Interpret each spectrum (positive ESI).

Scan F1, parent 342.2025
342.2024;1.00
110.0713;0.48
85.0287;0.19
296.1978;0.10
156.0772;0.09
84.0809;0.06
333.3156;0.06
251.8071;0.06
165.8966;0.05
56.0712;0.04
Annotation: C16H28N3O5+; most likely C16H27N3O5 as [M+H]+. No structure assigned. Likely class: Carboxylic acids and derivatives. Confidence 0.82. It comes off at 0.7 min.
Chance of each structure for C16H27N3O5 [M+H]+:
O=C(CC(O)CCCCCCCO)NC(Cc1cnc[nH]1)C(=O)O (in silico): 0.16
none of these: 0.84
Annotated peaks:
m/z 342.2024 precursor
m/z 296.1978 C15H26N3O3+ (CH2O2 lost)
m/z 156.0772 C6H10N3O2+ (C10H18O3 lost)
m/z 110.0713 C5H8N3+
m/z 85.0287 C4H5O2+
m/z 84.0809 C5H10N+

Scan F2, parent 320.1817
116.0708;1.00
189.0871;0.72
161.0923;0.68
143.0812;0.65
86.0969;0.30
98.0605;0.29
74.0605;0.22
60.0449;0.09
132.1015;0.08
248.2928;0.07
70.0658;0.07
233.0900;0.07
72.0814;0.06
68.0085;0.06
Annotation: C13H26N3O6+; most likely C13H25N3O6 as [M+H]+. No structure assigned. Confidence 0.96. It comes off at 0.7 min.
Chance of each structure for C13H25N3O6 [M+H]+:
Ser-Thr-Ile, CCC(C)C(NC(=O)C(NC(=O)C(N)CO)C(C)O)C(=O)O: 0.10
Ser-Thr-Leu, CC(C)CC(NC(=O)C(NC(=O)C(N)CO)C(C)O)C(=O)O: 0.10
none of these: 0.80
Annotated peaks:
m/z 189.0871 C7H13N2O4+ (C6H13NO2 lost)
m/z 161.0923 C6H13N2O3+ (C7H13NO3 lost)
m/z 143.0812 C6H11N2O2+ (C7H15NO4 lost)
m/z 132.1015 C6H14NO2+ (C7H12N2O4 lost)
m/z 116.0708 C5H10NO2+
m/z 98.0605 C5H8NO+
m/z 86.0969 C5H12N+
m/z 74.0605 C3H8NO+
m/z 72.0814 C4H10N+
m/z 70.0658 C4H8N+
m/z 60.0449 C2H6NO+

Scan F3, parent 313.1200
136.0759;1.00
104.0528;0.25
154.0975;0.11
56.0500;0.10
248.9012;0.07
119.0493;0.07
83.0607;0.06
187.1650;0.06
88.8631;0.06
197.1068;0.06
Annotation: C14H21N2O4S+; most likely C14H20N2O4S as [M+H]+. No structure assigned. Likely class: Carboxylic acids and derivatives. Confidence 0.97. It comes off at 0.8 min.
Chance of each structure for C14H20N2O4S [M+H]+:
Tyr-Met, CSCCC(NC(=O)C(N)Cc1ccc(O)cc1)C(=O)O: 0.09
Methionyl-tyrosine, CSCCC(N)C(=O)NC(Cc1ccc(O)cc1)C(=O)O: 0.09
none of these: 0.82
Annotated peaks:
m/z 197.1068 C13H13N2+ (CH8O4S lost)
m/z 136.0759 C8H10NO+ (C6H11NO3S lost)
m/z 119.0493 C8H7O+ (C6H14N2O3S lost)
m/z 104.0528 C4H10NS+
m/z 83.0607 C4H7N2+
m/z 56.0500 C3H6N+

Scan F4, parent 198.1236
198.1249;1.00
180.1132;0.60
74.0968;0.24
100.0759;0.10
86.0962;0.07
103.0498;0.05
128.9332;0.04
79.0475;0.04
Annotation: C9H16N3O2+; most likely C9H15N3O2 as [M+H]+. No structure assigned. Confidence 0.71. It comes off at 0.9 min.
Chance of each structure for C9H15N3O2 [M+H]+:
O=C(O)CCCNCCc1cnc[nH]1 (in silico): 0.13
CC(CC(=O)O)NCCc1c[nH]cn1: 0.03
none of these: 0.84
Annotated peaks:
m/z 198.1249 precursor
m/z 180.1132 C9H14N3O+ (H2O lost)
m/z 103.0498 C3H7N2O2+ (C6H9N lost)
m/z 100.0759 C5H10NO+ (C4H6N2O lost)
m/z 86.0962 C5H12N+ (C4H4N2O2 lost)
m/z 74.0968 C4H12N+ (C5H4N2O2 lost)

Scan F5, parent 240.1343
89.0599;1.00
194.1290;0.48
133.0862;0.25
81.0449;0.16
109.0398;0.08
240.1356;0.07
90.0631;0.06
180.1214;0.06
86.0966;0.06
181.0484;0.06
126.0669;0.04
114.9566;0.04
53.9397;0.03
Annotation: C11H18N3O3+; most likely C11H17N3O3 as [M+H]+. No structure assigned. Likely class: Carboxylic acids and derivatives. Confidence 0.92. It comes off at 0.9 min.
Chance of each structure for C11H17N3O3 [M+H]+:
CCC(C)C(NC(=O)Cc1cnc[nH]1)C(=O)O (in silico): 0.16
none of these: 0.84
Annotated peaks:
m/z 240.1356 precursor
m/z 194.1290 C10H16N3O+ (CH2O2 lost)
m/z 126.0669 C5H8N3O+ (C6H10O2 lost)
m/z 109.0398 C5H5N2O+ (C6H13NO2 lost)
m/z 86.0966 C5H12N+ (C6H6N2O3 lost)
m/z 81.0449 C4H5N2+ (C7H13NO3 lost)

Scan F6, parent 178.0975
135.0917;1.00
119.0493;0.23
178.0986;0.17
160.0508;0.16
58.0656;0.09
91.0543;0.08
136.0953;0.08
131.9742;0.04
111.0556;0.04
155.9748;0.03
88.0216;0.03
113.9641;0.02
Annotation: Composition C9H12N3O+; not identified further. Confidence 0.98. It comes off at 1.0 min.
Annotated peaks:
m/z 178.0986 precursor
m/z 135.0917 C8H11N2+ (HNCO lost)
m/z 119.0493 C8H7O+ (CH5N3 lost)
m/z 91.0543 C7H7+ (C2H5N3O lost)
m/z 58.0656 C3H8N+ (C6H4N2O lost)

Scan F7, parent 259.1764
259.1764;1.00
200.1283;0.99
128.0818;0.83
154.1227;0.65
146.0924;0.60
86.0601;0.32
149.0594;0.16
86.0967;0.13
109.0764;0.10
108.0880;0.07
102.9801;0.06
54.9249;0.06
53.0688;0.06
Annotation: C11H23N4O3+; most likely C11H22N4O3 as [M+H]+. No structure assigned. Likely class: Carboxylic acids and derivatives. Confidence 0.97. It comes off at 1.7 min.
Annotated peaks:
m/z 259.1764 precursor
m/z 200.1283 C10H18NO3+ (CH5N3 lost)
m/z 154.1227 C9H16NO+ (C2H7N3O2 lost)
m/z 146.0924 C5H12N3O2+ (C6H11NO lost)
m/z 128.0818 C5H10N3O+ (C6H13NO2 lost)
m/z 109.0764 C6H9N2+ (C5H14N2O3 lost)
m/z 86.0967 C5H12N+ (C6H11N3O3 lost)
m/z 86.0601 C4H8NO+ (C7H15N3O2 lost)

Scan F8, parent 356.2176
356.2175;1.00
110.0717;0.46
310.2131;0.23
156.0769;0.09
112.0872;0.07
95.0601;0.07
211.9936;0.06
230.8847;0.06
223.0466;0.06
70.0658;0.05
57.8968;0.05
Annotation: C17H30N3O5+; most likely C17H29N3O5 as [M+H]+. No structure assigned. Likely class: Carboxylic acids and derivatives. Confidence 0.84. It comes off at 1.9 min.
Annotated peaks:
m/z 356.2175 precursor
m/z 310.2131 C16H28N3O3+ (CH2O2 lost)
m/z 156.0769 C6H10N3O2+
m/z 112.0872 C5H10N3+
m/z 110.0717 C5H8N3+
m/z 95.0601 C5H7N2+
m/z 70.0658 C4H8N+

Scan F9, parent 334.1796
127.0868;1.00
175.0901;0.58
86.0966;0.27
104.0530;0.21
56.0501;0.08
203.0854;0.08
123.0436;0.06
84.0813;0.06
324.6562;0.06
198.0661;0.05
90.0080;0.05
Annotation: C14H28N3O4S+; most likely C14H27N3O4S as [M+H]+. No structure assigned. Confidence 0.98. It comes off at 2.4 min.
Annotated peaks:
m/z 203.0854 C8H15N2O2S+ (C6H13NO2 lost)
m/z 175.0901 C7H15N2OS+ (C7H13NO3 lost)
m/z 127.0868 C6H11N2O+
m/z 123.0436 C7H7O2+
m/z 104.0530 C4H10NS+
m/z 90.0080 C4N3+
m/z 86.0966 C5H12N+
m/z 84.0813 C5H10N+
m/z 56.0501 C3H6N+

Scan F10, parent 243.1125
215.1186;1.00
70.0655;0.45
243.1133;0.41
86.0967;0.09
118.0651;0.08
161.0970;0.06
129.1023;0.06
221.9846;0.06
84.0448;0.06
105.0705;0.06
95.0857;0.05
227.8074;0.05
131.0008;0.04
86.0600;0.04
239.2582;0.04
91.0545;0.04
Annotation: Composition C14H15N2O2+; not identified further. Confidence 1.00. It comes off at 2.4 min.
Annotated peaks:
m/z 243.1133 precursor
m/z 215.1186 C13H15N2O+ (CO lost)
m/z 161.0970 C11H13O+ (C3H2N2O lost)
m/z 118.0651 C8H8N+ (C6H7NO2 lost)
m/z 105.0705 C8H9+ (C6H6N2O2 lost)
m/z 95.0857 C7H11+ (C7H4N2O2 lost)
m/z 86.0600 C4H8NO+ (C10H7NO lost)
m/z 84.0448 C4H6NO+ (C10H9NO lost)
m/z 70.0655 C4H8N+ (C10H7NO2 lost)

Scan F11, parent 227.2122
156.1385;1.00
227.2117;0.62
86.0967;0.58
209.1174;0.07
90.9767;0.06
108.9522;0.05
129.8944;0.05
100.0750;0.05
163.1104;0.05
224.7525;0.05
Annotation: Composition C13H27N2O+; not identified further. Confidence 0.99. It comes off at 2.4 min.
Annotated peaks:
m/z 227.2117 precursor
m/z 156.1385 C9H18NO+ (C4H9N lost)
m/z 100.0750 C5H10NO+ (C8H17N lost)
m/z 86.0967 C5H12N+ (C8H15NO lost)

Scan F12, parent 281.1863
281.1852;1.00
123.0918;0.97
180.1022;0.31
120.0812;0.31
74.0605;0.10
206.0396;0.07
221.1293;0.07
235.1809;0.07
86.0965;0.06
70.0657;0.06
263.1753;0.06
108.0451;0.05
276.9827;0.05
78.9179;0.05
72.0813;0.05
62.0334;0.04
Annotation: Best ion formula, uncertain: C15H25N2O3+. This ion alone may not settle the call. Confidence 0.53. It comes off at 2.5 min.
Annotated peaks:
m/z 281.1852 precursor
m/z 263.1753 C15H23N2O2+ (H2O lost)
m/z 235.1809 C14H23N2O+ (CH2O2 lost)
m/z 221.1293 C12H17N2O2+ (C3H8O lost)
m/z 180.1022 C10H14NO2+ (C5H11NO lost)
m/z 123.0918 C7H11N2+ (C8H14O3 lost)
m/z 120.0812 C8H10N+ (C7H15NO3 lost)
m/z 108.0451 C6H6NO+ (C9H19NO2 lost)
m/z 86.0965 C5H12N+ (C10H13NO3 lost)
m/z 74.0605 C3H8NO+
m/z 72.0813 C4H10N+
m/z 70.0657 C4H8N+

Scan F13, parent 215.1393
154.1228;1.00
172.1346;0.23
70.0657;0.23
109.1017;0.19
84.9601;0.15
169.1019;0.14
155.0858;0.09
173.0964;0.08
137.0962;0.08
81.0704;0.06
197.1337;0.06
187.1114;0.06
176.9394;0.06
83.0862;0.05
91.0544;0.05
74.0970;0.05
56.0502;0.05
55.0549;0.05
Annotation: C10H19N2O3+; most likely C10H18N2O3 as [M+H]+. No structure assigned. Confidence 0.92. It comes off at 2.6 min.
Chance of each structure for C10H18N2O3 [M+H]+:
Dethiobiotin, CC1NC(=O)NC1CCCCCC(=O)O: 0.15
none of these: 0.85
Annotated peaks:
m/z 154.1228 C9H16NO+ (CH3NO2 lost)
m/z 137.0962 C9H13O+ (CH6N2O2 lost)
m/z 109.1017 C8H13+ (C2H6N2O3 lost)
m/z 91.0544 C7H7+ (C3H12N2O3 lost)
m/z 83.0862 C6H11+ (C4H8N2O3 lost)
m/z 81.0704 C6H9+ (C4H10N2O3 lost)
m/z 74.0970 C4H12N+ (C6H7NO3 lost)
m/z 70.0657 C4H8N+ (C6H11NO3 lost)
m/z 56.0502 C3H6N+ (C7H13NO3 lost)
m/z 55.0549 C4H7+ (C6H12N2O3 lost)

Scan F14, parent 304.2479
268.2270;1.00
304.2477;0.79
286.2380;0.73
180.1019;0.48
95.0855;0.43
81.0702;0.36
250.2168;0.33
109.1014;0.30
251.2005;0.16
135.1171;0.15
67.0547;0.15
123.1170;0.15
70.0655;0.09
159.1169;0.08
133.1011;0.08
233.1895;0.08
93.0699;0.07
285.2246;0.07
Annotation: C16H34NO4+; most likely C16H33NO4 as [M+H]+. No structure assigned. Confidence 0.97. It comes off at 3.1 min.
Annotated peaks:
m/z 304.2477 precursor
m/z 286.2380 C16H32NO3+ (H2O lost)
m/z 268.2270 C16H30NO2+ (2 H2O lost)
m/z 251.2005 C16H27O2+ (2 H2O + NH3 lost)
m/z 250.2168 C16H28NO+ (3 H2O lost)
m/z 233.1895 C16H25O+ (H9NO3 lost)
m/z 159.1169 C12H15+ (C4H19NO4 lost)
m/z 135.1171 C10H15+ (C6H19NO4 lost)
m/z 133.1011 C10H13+ (C6H21NO4 lost)
m/z 123.1170 C9H15+ (C7H19NO4 lost)
m/z 109.1014 C8H13+ (C8H21NO4 lost)
m/z 95.0855 C7H11+
m/z 93.0699 C7H9+
m/z 81.0702 C6H9+
m/z 70.0655 C4H8N+
m/z 67.0547 C5H7+

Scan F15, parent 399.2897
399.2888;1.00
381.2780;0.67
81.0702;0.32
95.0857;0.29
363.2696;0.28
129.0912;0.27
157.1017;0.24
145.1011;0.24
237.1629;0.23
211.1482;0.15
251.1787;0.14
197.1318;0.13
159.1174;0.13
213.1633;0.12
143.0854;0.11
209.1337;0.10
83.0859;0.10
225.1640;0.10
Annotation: The ion is best explained as C26H39O3+. It comes off at 3.2 min.
Annotated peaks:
m/z 399.2888 precursor
m/z 381.2780 C26H37O2+ (H2O lost)
m/z 363.2696 C26H35O+ (2 H2O lost)
m/z 251.1787 C19H23+ (C7H16O3 lost)
m/z 225.1640 C17H21+ (C9H18O3 lost)
m/z 213.1633 C16H21+ (C10H18O3 lost)
m/z 211.1482 C16H19+ (C10H20O3 lost)
m/z 209.1337 C16H17+ (C10H22O3 lost)
m/z 197.1318 C15H17+
m/z 159.1174 C12H15+
m/z 157.1017 C12H13+
m/z 145.1011 C11H13+
m/z 143.0854 C11H11+
m/z 129.0912 C7H13O2+
m/z 95.0857 C7H11+
m/z 83.0859 C6H11+
m/z 81.0702 C6H9+

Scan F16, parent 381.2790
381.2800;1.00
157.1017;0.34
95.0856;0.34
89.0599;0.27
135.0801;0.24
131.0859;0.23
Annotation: Best ion formula, uncertain: C26H37O2+. Confidence 0.71. It comes off at 3.2 min.
Annotated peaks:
m/z 381.2800 precursor
m/z 157.1017 C12H13+
m/z 135.0801 C9H11O+
m/z 131.0859 C10H11+
m/z 95.0856 C7H11+

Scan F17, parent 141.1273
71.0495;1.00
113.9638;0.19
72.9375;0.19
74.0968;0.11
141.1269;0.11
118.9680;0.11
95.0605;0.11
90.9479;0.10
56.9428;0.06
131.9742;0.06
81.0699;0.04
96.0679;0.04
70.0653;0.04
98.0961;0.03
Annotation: C9H17O+; most likely C9H16O as [M+H]+. No structure assigned. Confidence 0.96. It comes off at 3.3 min.
Chance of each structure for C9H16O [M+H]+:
3-nonen-2-one, CCCCCC=CC(C)=O: 0.47
nona-1,3-dien-1-ol, CCCCCC=CC=CO: 0.09
6-methylocta-1,3-dien-1-ol, CCC(C)CC=CC=CO: 0.07
6-methyloct-3-en-2-one, CCC(C)CC=CC(C)=O: 0.03
none of these: 0.34
Annotated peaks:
m/z 141.1269 precursor
m/z 81.0699 C6H9+ (C3H8O lost)
m/z 71.0495 C4H7O+ (C5H10 lost)

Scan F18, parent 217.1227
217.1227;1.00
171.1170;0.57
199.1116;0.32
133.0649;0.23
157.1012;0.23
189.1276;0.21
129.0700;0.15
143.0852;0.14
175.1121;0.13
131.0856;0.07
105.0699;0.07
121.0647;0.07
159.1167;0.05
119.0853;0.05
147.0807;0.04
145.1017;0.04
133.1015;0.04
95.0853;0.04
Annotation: Composition C14H17O2+; not identified further. Confidence 1.00. It comes off at 3.6 min.
Annotated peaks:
m/z 217.1227 precursor
m/z 199.1116 C14H15O+ (H2O lost)
m/z 189.1276 C13H17O+ (CO lost)
m/z 175.1121 C12H15O+ (C2H2O lost)
m/z 171.1170 C13H15+ (CH2O2 lost)
m/z 159.1167 C12H15+ (C2H2O2 lost)
m/z 157.1012 C12H13+ (C2H4O2 lost)
m/z 147.0807 C10H11O+ (C4H6O lost)
m/z 145.1017 C11H13+ (C3H4O2 lost)
m/z 143.0852 C11H11+ (C3H6O2 lost)
m/z 133.1015 C10H13+ (C4H4O2 lost)
m/z 133.0649 C9H9O+ (C5H8O lost)
m/z 131.0856 C10H11+ (C4H6O2 lost)
m/z 129.0700 C10H9+ (C4H8O2 lost)
m/z 121.0647 C8H9O+ (C6H8O lost)
m/z 119.0853 C9H11+ (C5H6O2 lost)
m/z 105.0699 C8H9+ (C6H8O2 lost)
m/z 95.0853 C7H11+ (C7H6O2 lost)

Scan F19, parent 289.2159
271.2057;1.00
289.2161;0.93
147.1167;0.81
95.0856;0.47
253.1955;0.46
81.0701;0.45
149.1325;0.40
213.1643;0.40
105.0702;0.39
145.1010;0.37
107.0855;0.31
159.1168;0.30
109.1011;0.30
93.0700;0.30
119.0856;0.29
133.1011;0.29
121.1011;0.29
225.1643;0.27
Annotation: Tentative: Dehydroepiandrosterone (C19H28O2, [M+H]+), CC12CCC3C(CC=C4CC(O)CCC43C)C1CCC2=O, or a close isomer. Could also be androstanedione (CC12CCC3C(CCC4CC(=O)CCC43C)C1CCC2=O). It comes off at 3.6 min.
Annotated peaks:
m/z 289.2161 precursor
m/z 271.2057 C19H27O+ (H2O lost)
m/z 253.1955 C19H25+ (2 H2O lost)
m/z 225.1643 C17H21+ (C2H8O2 lost)
m/z 213.1643 C16H21+ (C3H8O2 lost)
m/z 159.1168 C12H15+ (C7H14O2 lost)
m/z 149.1325 C11H17+ (C8H12O2 lost)
m/z 147.1167 C11H15+ (C8H14O2 lost)
m/z 145.1010 C11H13+ (C8H16O2 lost)
m/z 133.1011 C10H13+ (C9H16O2 lost)
m/z 121.1011 C9H13+ (C10H16O2 lost)
m/z 119.0856 C9H11+ (C10H18O2 lost)
m/z 109.1011 C8H13+ (C11H16O2 lost)
m/z 107.0855 C8H11+ (C11H18O2 lost)
m/z 105.0702 C8H9+ (C11H20O2 lost)
m/z 95.0856 C7H11+ (C12H18O2 lost)
m/z 93.0700 C7H9+ (C12H20O2 lost)
m/z 81.0701 C6H9+

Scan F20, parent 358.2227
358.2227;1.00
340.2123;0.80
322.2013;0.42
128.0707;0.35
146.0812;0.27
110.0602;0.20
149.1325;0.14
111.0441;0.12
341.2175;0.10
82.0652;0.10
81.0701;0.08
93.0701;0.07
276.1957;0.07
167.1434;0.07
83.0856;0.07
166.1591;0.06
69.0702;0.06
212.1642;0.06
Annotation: Best ion formula, uncertain: C18H32NO6+. This ion alone may not settle the call. Confidence 0.57. It comes off at 3.6 min.
Annotated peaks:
m/z 358.2227 precursor
m/z 340.2123 C18H30NO5+ (H2O lost)
m/z 322.2013 C18H28NO4+ (2 H2O lost)
m/z 276.1957 C17H26NO2+ (CH6O4 lost)
m/z 212.1642 C12H22NO2+ (C6H10O4 lost)
m/z 167.1434 C11H19O+ (C7H13NO5 lost)
m/z 166.1591 C11H20N+ (C7H12O6 lost)
m/z 149.1325 C11H17+
m/z 146.0812 C6H12NO3+
m/z 128.0707 C6H10NO2+
m/z 111.0441 C6H7O2+
m/z 110.0602 C6H8NO+
m/z 93.0701 C7H9+
m/z 83.0856 C6H11+
m/z 82.0652 C5H8N+
m/z 81.0701 C6H9+
m/z 69.0702 C5H9+

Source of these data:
Species: Rattus norvegicus
Mass spectrometer: Q Exactive
Study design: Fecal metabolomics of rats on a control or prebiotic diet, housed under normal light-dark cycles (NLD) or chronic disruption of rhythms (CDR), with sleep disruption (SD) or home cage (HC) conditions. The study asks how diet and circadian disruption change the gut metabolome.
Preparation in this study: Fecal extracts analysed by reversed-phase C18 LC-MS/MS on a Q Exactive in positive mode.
Sample metadata: treatment: prebiotic diet; setting: chronic disruption of rhythms; material: feces
Dataset: ONR Primary - Rat - fecal
